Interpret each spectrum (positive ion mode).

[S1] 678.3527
126.0203 11
208.0657 8
227.1416 8 C16H19O+
319.2424 10 C21H35S+
320.2451 4
337.2526 38 C24H33O+
338.2567 11
462.2678 100 C22H40NO9+
463.2702 28
464.2684 8
480.2786 15 C22H42NO10+
What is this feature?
C32H56NO12S+; most likely C32H55NO12S as [M+H]+. No structure assigned. Class: Steroids and steroid derivatives. tR 252 s.
Chance of each structure for C32H55NO12S [M+H]+: CC(CCC(=O)NCCS(=O)(=O)O)C1CCC2C3C(O)CC4CC(OC5OC(CO)C(O)C(O)C5O)CCC4(C)C3CC(O)C12C 43%; not listed 57%

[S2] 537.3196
85.0281 22 C4H5O2+
120.0820 5
121.1020 5
126.0211 17 C2H8NO3S+
144.1031 20
205.1927 11
215.1810 7 C13H27S+
251.1843 6 C12H27O5+
251.2159 7
268.2289 5
269.2121 8
287.2227 21 C19H29NO+•
325.2381 7
326.2387 6
330.2088 5 C17H32NO3S+
353.2370 6
357.2474 6
358.2022 13 C18H32NO4S+
359.2029 6
376.2101 8
411.3214 18 C23H43N2O4+
412.3043 91 C23H42NO5+
413.3079 26
518.3345 6
519.3270 6
534.2714 7
535.2284 6
537.3208 100 precursor
Annotation?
C25H49N2O8S+; most likely C25H48N2O8S as [M+H]+. No structure assigned. Class: Fatty Acyls. tR 276 s.
Chance of each structure for C25H48N2O8S [M+H]+: C[N+](C)(C)CC(CC(=O)[O-])OC(=O)CCCCCCCCCCCCCCC(=O)NCCS(=O)(=O)O (in silico) 19%; not listed 81%

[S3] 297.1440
70.0656 5 C4H8N+
84.0795 20 C5H10N+
86.0953 5 C5H12N+
126.0545 56 C6H8NO2+
130.0851 10 C6H12NO2+
138.0542 6 C7H8NO2+
147.0432 5 C9H7O2+
164.0700 12 C9H10NO2+
175.0384 11
192.1010 100 C11H14NO2+
193.1052 11
194.1156 35
210.1108 51 C11H16NO3+ (C3H5NO2 lost)
211.1165 6
211.1449 12
251.1401 4
253.1542 5 C13H21N2O3+ (CO2 lost)
255.1351 18
279.1350 5
297.1433 65 precursor
Annotation?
C14H21N2O5+; most likely C14H20N2O5 as [M+H]+. No structure assigned. Class: Carboxylic acids and derivatives. tR 41 s.
Chance of each structure for C14H20N2O5 [M+H]+: CC(=O)NC(CCCCn1cc(O)c(=O)cc1C)C(=O)O (in silico) 7%; CC(=O)NC(CCCCn1ccc(=O)c(O)c1C)C(=O)O (in silico) 5%; CC(=O)NC(CCCCNCC(=O)c1ccco1)C(=O)O (in silico) 4%; not listed 84%

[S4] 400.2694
81.0692 8 C6H9+
85.0279 87 C4H5O2+
93.0698 17 C7H9+
95.0840 9
105.0711 7
107.0827 8
109.0992 11
115.9619 9
119.0845 12 C9H11+
121.0995 9
123.0769 8
131.0886 7
135.0786 7
137.0990 11
143.0831 8
144.1003 30 C7H14NO2+
149.1302 8
161.1326 10 C12H17+
175.1139 8
175.1459 35
185.1307 35 C14H17+
193.1590 6
203.1436 35
221.1527 73 C14H21O2+
222.1565 7
305.1739 12 C18H25O4+ (C3H13NO2 lost)
323.1821 10 C18H27O5+ (C3H11NO lost)
400.2693 100 precursor
What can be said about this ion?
CAR 14:2;O2, C21H37NO6, [M+H]+; acylcarnitine by its class-specific fragments. tR 266 s.

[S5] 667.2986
147.0441 8 C9H7O2+
166.0866 10
177.0554 12
196.1352 7
287.1313 7 C10H23O9+
303.1287 7
311.1381 16 C18H19N2O3+
312.1458 7
337.1167 100 C19H17N2O4+
338.1242 63 C19H18N2O4+•
339.1306 24 C19H19N2O4+
345.1432 8 C18H21N2O5+
369.1426 31 C20H21N2O5+
370.1552 11
371.1603 14
372.1581 7
410.2545 8
452.2192 38 C30H30NO3+
476.1878 9
478.1984 52 C31H28NO4+
479.1969 13
494.1990 7 C24H32NO10+
510.2222 47 C27H32N3O7+
511.2239 13
600.2538 9 C30H38N3O10+ (C4H5N lost)
622.0280 7
635.2670 14 C33H39N4O9+ (CH4O lost)
637.2819 7 C33H41N4O9+ (CH2O lost)
What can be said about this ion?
C34H43N4O10+; most likely C34H42N4O10 as [M+H]+. No structure assigned. Class: Tetrapyrroles and derivatives. tR 214 s.
Chance of each structure for C34H42N4O10 [M+H]+: COC(=O)C1C(=O)c2c([nH]c(CC3NC(=O)C(C)=C3CCO)c2C)C1c1[nH]c(CC2NC(=O)C(C(O)CO)=C2C)c(C)c1CCC(=O)O (in silico) 16%; not listed 84%

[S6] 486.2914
86.0949 5
149.8876 4
157.0968 15 C7H13N2O2+
157.1320 11 C8H17N2O+
169.1362 7
185.0904 17 C8H13N2O3+
185.1275 16 C9H17N2O2+
215.1384 100 C10H19N2O3+
216.1420 14
284.1581 7 C13H22N3O4+
302.1734 21
303.1759 6
Best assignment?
C22H40N5O7+; most likely C22H39N5O7 as [M+H]+. No structure assigned. Class: Polypeptides. tR 166 s.
Chance of each structure for C22H39N5O7 [M+H]+: CC(C)CC(N)C(=O)NC(C)C(=O)NC(CO)C(=O)N1CCCC1C(=O)NC(C(=O)O)C(C)C (in silico) 9%; CC(C)CC(NC(=O)C(C)N)C(=O)NC(CO)C(=O)N1CCCC1C(=O)NC(C(=O)O)C(C)C (in silico) 3%; not listed 88%

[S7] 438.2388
119.0482 9 C8H7O+ from *C=Cc1ccc(O)cc1
147.0434 100 C9H7O2+ coumaroyl acylium
148.0462 12
203.1171 5 C12H15N2O+
204.1015 73 C12H14NO2+ from *CCCNC(=O)C=Cc1ccc(O)cc1
205.1041 10
218.1157 5
221.1272 7 C12H17N2O2+ from *NCCCNC(=O)C=Cc1ccc(O)cc1
275.1751 15 C16H23N2O2+
292.2010 33 C16H26N3O2+
293.2033 6
438.2380 7 precursor
Best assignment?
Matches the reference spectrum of Dicoumaroyl Spermidine. Formula C25H31N3O4, ion [M+H]+, structure O=C(C=Cc1ccc(O)cc1)NCCCCNCCCNC(=O)C=Cc1ccc(O)cc1. Class: Benzenoids / Benzene and substituted derivatives. tR 199 s.

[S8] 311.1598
84.0805 34 C5H10N+
85.0639 4 C5H9O+
110.0965 7 C7H12N+
125.0460 21 C6H7NO2+•
126.0906 6 C7H12NO+
128.1059 4 C7H14NO+
130.0853 22 C6H12NO2+
140.0697 98 C7H10NO2+
141.0733 6
154.0844 9
180.1008 6 C10H14NO2+
224.1282 21 C12H18NO3+ (C3H5NO2 lost)
267.1703 8 C14H23N2O3+ (CO2 lost)
269.1490 19 C13H21N2O4+ (C2H2O lost)
311.1589 100 precursor
What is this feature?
C15H23N2O5+; most likely C15H22N2O5 as [M+H]+. No structure assigned. Class: Carboxylic acids and derivatives. tR 64 s.
Chance of each structure for C15H22N2O5 [M+H]+: COc1cn(CCCCC(NC(C)=O)C(=O)O)c(C)cc1=O (in silico) 7%; CCc1c(O)c(=O)ccn1CCCCC(NC(C)=O)C(=O)O (in silico) 3%; not listed 90%

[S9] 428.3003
85.0277 55 C4H5O2+
86.0320 4
93.0699 5 C7H9+
95.0847 4 C7H11+
105.0694 4 C8H9+
107.0850 7 C8H11+
119.0837 6
121.1013 18 C9H13+
125.0961 4 C8H13O+
131.0849 5 C10H11+
133.1003 14 C10H13+
135.1168 10 C10H15+
137.0958 11 C9H13O+
144.1023 14
145.1016 4
147.1154 11 C11H15+
149.0931 4
151.1132 5
171.1148 4
203.1790 9 C15H23+
213.1637 5 C16H21+
221.1882 11 C15H25O+
231.1742 15 C16H23O+
249.1839 32 C16H25O2+
250.1884 7
333.2058 8 C20H29O4+ (C3H13NO2 lost)
351.2144 9 C20H31O5+ (C3H11NO lost)
428.3000 100 precursor
Best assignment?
CAR 16:2;O2, C23H41NO6, [M+H]+; acylcarnitine by its class-specific fragments. tR 294 s.

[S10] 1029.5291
129.0530 7 C6H9O3+
141.0170 6 C6H5O4+
147.0635 9 C6H11O4+
159.0289 4 C6H7O5+
163.0587 6 C6H11O5+
201.1635 6 C15H21+
203.1791 11 C15H23+
217.1947 11 C16H25+
305.0857 4 C12H17O9+
365.3167 6 C27H41+
405.3500 20 C30H45+
406.3549 5
423.3612 100 C30H47O+
424.3652 35
425.3689 5
527.3681 7
581.3789 6 C36H53O6+
599.3940 9 C36H55O7+
What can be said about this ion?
[M+H]+ of C51H80O21: Pisumsaponin I, CC1OC(OC2C(OC3C(OC4CCC5(C)C(CCC6(C)C5CC=C5C7CC(C)(C)CC(OC(=O)CC(=O)O)C7(C)CCC56C)C4(C)CO)OC(C(=O)O)C(O)C3O)OC(CO)C(O)C2O)C(O)C(O)C1O, or an isomer much like it. Class: Prenol lipids. tR 306 s.
Chance of each structure for C51H80O21 [M+H]+: 3-(4'O-Malonyl)Rha(1-2)Gal(1-2)GluA-Soyasaponenol B( NMR), CC1OC(OC2C(OC3C(OC4CCC5(C)C(CCC6(C)C5CC=C5C7CC(C)(C)CC(O)C7(C)CCC56C)C4(C)CO)OC(C(=O)O)C(O)C3O)OC(CO)C(O)C2O)C(O)C(O)C1OC(=O)CC(=O)O 30%; Pisumsaponin I, CC1OC(OC2C(OC3C(OC4CCC5(C)C(CCC6(C)C5CC=C5C7CC(C)(C)CC(OC(=O)CC(=O)O)C7(C)CCC56C)C4(C)CO)OC(C(=O)O)C(O)C3O)OC(CO)C(O)C2O)C(O)C(O)C1O 15%; not listed 55%

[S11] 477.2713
86.0945 5
91.0536 4 C7H7+
110.0681 4
116.0691 34
117.0667 5
120.0810 56 C8H10N+
121.0659 5
125.0603 5
143.1171 10 C7H15N2O+
157.1334 4 C8H17N2O+
177.0560 5
184.0684 5
187.1428 100 C9H19N2O2+
188.1465 18
197.1290 5
215.1380 43 C10H19N2O3+
216.1435 4
263.1385 31 C14H19N2O3+
264.1457 5
286.0490 6
301.0674 14
354.2255 7 C19H32NO5+
475.3258 9
Which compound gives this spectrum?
C24H37N4O6+; most likely C24H36N4O6 as [M+H]+. No structure assigned. Class: Polypeptides. tR 205 s.
Chance of each structure for C24H36N4O6 [M+H]+: CCC(C)C(NC(=O)C(N)C(C)O)C(=O)NC(Cc1ccccc1)C(=O)N1CCCC1C(=O)O (in silico) 13%; CC(C)CC(NC(=O)C(N)C(C)O)C(=O)NC(Cc1ccccc1)C(=O)N1CCCC1C(=O)O (in silico) 8%; not listed 79%

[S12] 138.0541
78.0333 57 C5H4N+ from *c1cccnc1
79.0408 31 C5H5N+•
80.0482 6 C5H6N+ from *c1cccnc1
96.0441 9
106.0285 5 C6H4NO+ (CH4O lost)
108.0438 10 C6H6NO+ (CH2O lost)
111.0311 10
124.0382 11 C6H6NO2+ (CH2 lost)
136.0385 3
138.0540 100 precursor
What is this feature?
Level 2: Methyl nicotinate | C7H7NO2 | [M+H]+ | COC(=O)c1cccnc1. (Pyridines and derivatives). tR 69 s.

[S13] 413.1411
120.0629 7
136.0605 100
137.0619 8
162.0407 72 C6H4N5O+
163.0407 9
281.0995 36
282.1002 6
Identity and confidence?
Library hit: N6-Threonylcarbamoyladenosine; C15H20N6O8; [M+H]+; CC(O)C(NC(=O)Nc1ncnc2c1ncn2C1OC(CO)C(O)C1O)C(=O)O. Class: Purine nucleosides. tR 136 s.

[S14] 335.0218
199.0746 10 C13H11O2+
227.0688 5 C14H11O3+
255.0645 100 C15H11O4+ (SO3 lost)
256.0678 14
What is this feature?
C15H11O7S+; most likely C15H10O7S as [M+H]+. No structure assigned. Class: Isoflavonoids. tR 203 s.
Chance of each structure for C15H10O7S [M+H]+: [3-(4-hydroxyphenyl)-4-oxochromen-7-yl] hydrogen sulfate, O=c1c(-c2ccc(O)cc2)coc2cc(OS(=O)(=O)O)ccc12 19%; Daidzein 4'-sulfate, O=c1c(-c2ccc(OS(=O)(=O)O)cc2)coc2cc(O)ccc12 12%; not listed 69%

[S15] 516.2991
126.0211 100 C2H8NO3S+
135.1164 6 C10H15+
145.1003 6 C11H13+
147.1164 11 C11H15+
149.1313 6 C11H17+
159.1157 19 C12H15+
161.1316 17 C12H17+
173.1312 10 C13H17+
175.1468 6 C13H19+
177.1272 6 C12H17O+
185.1315 5 C14H17+
199.1475 11 C15H19+
208.0630 12 C7H14NO4S+
211.1470 6 C16H19+
213.1639 8 C16H21+
227.1786 5 C17H23+
269.0801 20 C16H13O4+
309.2569 6 C23H33+
319.2415 17 C24H31+
320.2449 5
337.2515 44 C24H33O+
338.2555 12
355.2626 26 C24H35O2+
356.2654 8
462.2670 33 C26H40NO4S+ (3 H2O lost)
463.2704 8
480.2778 18 C26H42NO5S+ (2 H2O lost)
481.2809 7
Best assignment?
C26H46NO7S+; most likely C26H45NO7S as [M+H]+. No structure assigned. Class: Steroids and steroid derivatives. tR 245 s.
Chance of each structure for C26H45NO7S [M+H]+: taurohyocholic acid, CC(CCC(=O)NCCS(=O)(=O)O)C1CCC2C3C(O)C(O)C4CC(O)CCC4(C)C3CCC12C 30%; CC(CCC(=O)NCCS(=O)(=O)O)C1CCC2C3(O)CCC4CC(O)CCC4(C)C3CC(O)C12C 5%; CC(CCC(=O)NCCS(=O)(=O)O)C1CCC2C3CC(O)C4CC(O)CCC4(C)C3CC(O)C12C 3%; not listed 62%

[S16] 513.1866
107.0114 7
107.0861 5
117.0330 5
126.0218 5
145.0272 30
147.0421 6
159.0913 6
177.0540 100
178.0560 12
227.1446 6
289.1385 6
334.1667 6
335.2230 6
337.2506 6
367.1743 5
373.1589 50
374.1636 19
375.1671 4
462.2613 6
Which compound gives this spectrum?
No confident match or formula. tR 240 s.

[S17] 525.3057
72.0804 5 C4H10N+
86.0960 12 C5H12N+
120.0800 70 C8H10N+
121.0812 7
166.0847 14 C9H12NO2+
185.1659 7
213.1613 4
219.1480 100 C13H19N2O+
220.1513 12
233.1659 4
247.1439 47 C14H19N2O2+
248.1466 6
279.1697 23 C15H23N2O3+
280.1745 7
360.2261 5 C20H30N3O3+
What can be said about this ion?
C29H41N4O5+; most likely C29H40N4O5 as [M+H]+. No structure assigned. Class: Polypeptides. tR 250 s.
Chance of each structure for C29H40N4O5 [M+H]+: CC(C)CC(NC(=O)C(NC(=O)C(N)Cc1ccccc1)C(C)C)C(=O)NC(Cc1ccccc1)C(=O)O (in silico) 18%; CCC(C)C(NC(=O)C(NC(=O)C(N)Cc1ccccc1)C(C)C)C(=O)NC(Cc1ccccc1)C(=O)O (in silico) 5%; not listed 77%

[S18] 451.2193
70.0660 5
86.0968 16 C5H12N+
88.0346 4
110.0715 7 C5H8N3+
120.0803 100 C8H10N+
121.0828 5
132.1009 13 C6H14NO2+
133.1062 6
143.1159 6
147.0437 8 C9H7O2+
163.0424 6
166.0921 6
189.1215 12
191.1207 5
203.1365 5
211.1436 5 C11H19N2O2+
215.1357 5
217.1011 8 C17H13+
220.1016 9
235.1076 25 C12H15N2O3+
236.1082 5
240.1315 7
263.1028 9 C13H15N2O4+
268.1267 5 C12H18N3O4+
285.0757 7
286.0760 24
292.2131 5
369.2457 6
Identity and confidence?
C21H31N4O7+; most likely C21H30N4O7 as [M+H]+. No structure assigned. Class: Polypeptides. tR 188 s.
Chance of each structure for C21H30N4O7 [M+H]+: CC(C)CC(NC(=O)CNC(=O)C(CC(=O)O)NC(=O)C(N)Cc1ccccc1)C(=O)O (in silico) 15%; CCC(C)C(NC(=O)CNC(=O)C(CC(=O)O)NC(=O)C(N)Cc1ccccc1)C(=O)O (in silico) 6%; not listed 79%

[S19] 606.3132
136.0747 17 C8H10NO+
215.1382 100 C10H19N2O3+
216.1425 12
265.1181 31 C13H17N2O4+
266.1215 6
293.1128 30 C14H17N2O5+
294.1157 8
314.2095 6 C20H28NO2+
392.1845 5
Identity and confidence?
C29H44N5O9+; most likely C29H43N5O9 as [M+H]+. No structure assigned. Class: Polypeptides. tR 192 s.
Chance of each structure for C29H43N5O9 [M+H]+: CC(C)C(NC(=O)C1CCCN1C(=O)C(NC(=O)C(CCC(=O)O)NC(=O)C(N)Cc1ccc(O)cc1)C(C)C)C(=O)O (in silico) 20%; not listed 80%

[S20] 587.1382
325.0684 5
349.0705 5
377.0626 5 C19H14NaO7+
393.0253 4
449.0850 10 C24H17O9+
461.0846 7
467.0957 12 C24H19O10+
479.0940 23
480.0951 5
497.1033 23
498.1099 6
509.1059 10 C26H21O11+ (H7NaO3 lost)
510.1095 4
515.0929 4
521.1025 5
527.1165 18 C26H23O12+ (H5NaO2 lost)
528.1240 5
533.1071 11
534.1103 5
551.1147 34
552.1174 13
558.0151 5
569.1261 100 C26H26NaO13+ (H2O lost)
570.1296 36
571.1322 8
587.1364 95 precursor
Best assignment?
Tentative: Schaftoside (C26H28O14, [M+Na]+), O=c1cc(-c2ccc(O)cc2)oc2c(C3OCC(O)C(O)C3O)c(O)c(C3OC(CO)C(O)C(O)C3O)c(O)c12, or a close isomer. Alternative with the same formula: Isoschaftoside (O=c1cc(-c2ccc(O)cc2)oc2c(C3OC(CO)C(O)C(O)C3O)c(O)c(C3OCC(O)C(O)C3O)c(O)c12). (Phenylpropanoids and polyketides > Flavonoids). tR 184 s.

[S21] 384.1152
136.0613 15 C5H6N5+ protonated adenine
162.0759 30
178.0496 5
188.0558 16 C8H6N5O+
192.0501 12
202.1094 5
206.0447 17
206.0632 13
220.1161 10
234.0613 15 C9H8N5O3+
252.0718 100 C9H10N5O4+ from *n1cnc2c(NC(CC(=O)O)C(=O)O)ncnc21
253.0750 13
Best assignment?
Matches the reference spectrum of S-N6-succinyladenosine. Formula C14H17N5O8, ion [M+H]+, structure c1nc2c(NC(CC(=O)O)C(=O)O)ncnc2n1C1OC(CO)C(O)C1O. Compound class: Nucleosides, nucleotides, and analogues / Purine nucleosides. tR 42 s.

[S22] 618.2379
148.0027 85
331.9522 13
337.2524 11
359.2353 12 C21H36NaOS+
377.2428 8
393.9707 19
395.2551 58
396.2580 19
413.9765 15
415.9724 12
455.9856 15
457.9839 8
462.2675 11
475.9933 22
477.9915 37
484.2485 92
485.2514 29
502.2599 91
503.2644 27
504.2609 9 C24H42NO8S+
520.2692 100 C26H43NNaO6S+ (H2O4S lost)
521.2722 28
522.2675 8
538.2791 19 C26H45NNaO7S+ (SO3 lost)
539.2838 9
540.0059 100
541.0078 8
558.0156 30
Which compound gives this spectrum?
C26H45NNaO10S2+; most likely C26H45NO10S2 as [M+Na]+. No structure assigned. Class: Steroids and steroid derivatives. tR 236 s.
Chance of each structure for C26H45NO10S2 [M+Na]+: 3-Sulfocholyltaurine, CC(CCC(=O)NCCS(=O)(=O)O)C1CCC2C3C(O)CC4CC(OS(=O)(=O)O)CCC4(C)C3CC(O)C12C 8%; CC(CCC(=O)NCCS(=O)(=O)O)C1CCC2C3C(OS(=O)(=O)O)CC4CC(O)CCC4(C)C3CC(O)C12C 3%; not listed 89%

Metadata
Organism: Mus musculus
Instrument: maXis
Sample metadata: treatment: Salmonella infection; material: feces; extract: 50% methanol; method: C18 reverse phase, positive ESI, Bruker maXis Impact; time: day 0; sex: male; health: healthy
Data set: SEED - Mouse Fecal Samples
Keywords: mouse, fecal, CMI, SEED
MassIVE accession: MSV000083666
